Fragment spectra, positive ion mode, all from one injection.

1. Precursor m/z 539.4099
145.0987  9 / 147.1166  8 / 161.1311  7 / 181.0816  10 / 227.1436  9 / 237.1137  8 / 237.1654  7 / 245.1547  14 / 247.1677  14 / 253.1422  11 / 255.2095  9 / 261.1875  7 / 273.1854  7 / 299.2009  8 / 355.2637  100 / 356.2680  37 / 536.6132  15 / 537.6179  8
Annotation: Ion formula C35H55O4+; adduct and structure open. Confidence 0.91. It comes off at 6.2 min.

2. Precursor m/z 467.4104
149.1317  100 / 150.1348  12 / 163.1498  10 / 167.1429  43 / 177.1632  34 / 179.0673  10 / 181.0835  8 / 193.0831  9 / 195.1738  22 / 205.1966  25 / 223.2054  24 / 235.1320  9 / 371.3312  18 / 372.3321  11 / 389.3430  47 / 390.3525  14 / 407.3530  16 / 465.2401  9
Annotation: Likely formula C29H54O4 ([M+H]+, ion C29H55O4+). Confidence 0.96. It comes off at 7.0 min.
Chance of each structure for C29H54O4 [M+H]+: 3-[(Z)-pentadec-10-enoyl]oxytetradecanoic acid, CCCCC=CCCCCCCCCC(=O)OC(CCCCCCCCCCC)CC(=O)O 8% | C=CCCCCCCCCC(=O)OC(CCCCCCCCCCCCCCCC)C(=O)O (in silico) 5% | 3-tridec-12-enoyloxyhexadecanoic acid, C=CCCCCCCCCCCC(=O)OC(CCCCCCCCCCCCC)CC(=O)O 5% | 3-[(Z)-tetradec-9-enoyl]oxypentadecanoic acid, CCCCC=CCCCCCCCC(=O)OC(CCCCCCCCCCCC)CC(=O)O 5% | C=CCCCCCCCCC(=O)OC(CCCCCCCCCCCCCCC)CC(=O)O (in silico) 3% | something else 74%

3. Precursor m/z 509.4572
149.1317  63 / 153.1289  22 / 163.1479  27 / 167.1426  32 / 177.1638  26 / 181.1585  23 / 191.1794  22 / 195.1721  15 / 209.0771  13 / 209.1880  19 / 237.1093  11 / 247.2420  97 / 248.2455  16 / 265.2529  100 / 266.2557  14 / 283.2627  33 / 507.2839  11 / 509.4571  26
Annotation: Ion formula C32H61O4+; adduct and structure open. Class: Fatty Acyls. Confidence 1.00. It comes off at 7.7 min.

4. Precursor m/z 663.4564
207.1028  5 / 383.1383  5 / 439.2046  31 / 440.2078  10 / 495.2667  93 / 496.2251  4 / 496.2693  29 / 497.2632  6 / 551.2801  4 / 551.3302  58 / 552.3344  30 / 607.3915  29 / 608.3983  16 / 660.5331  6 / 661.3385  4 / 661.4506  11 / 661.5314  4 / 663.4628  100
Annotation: C42H63O4P, seen as [M+H]+. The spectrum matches Tris(2,4-di-tert-butylphenyl)phosphate, CC(C)(C)c1ccc(OP(=O)(Oc2ccc(C(C)(C)C)cc2C(C)(C)C)Oc2ccc(C(C)(C)C)cc2C(C)(C)C)c(C(C)(C)C)c1 (MSI level 2). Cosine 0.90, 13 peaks. It comes off at 7.8 min.

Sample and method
MS platform: maXis
Study design: Synthetic mixtures of acyl esters were made by esterification with fatty acids of different chain lengths and analysed by LC-MS/MS to create reference MS/MS spectra. These spectra support reverse metabolomics searches of public data. No biological comparison is designed.
Run type: standard
Method: LC-MS/MS, maXis Q-ToF, positive mode
Material: synthetic acyl ester mixture with fatty acid C24:0
Data set: Synthetic mixtures of acyl esters
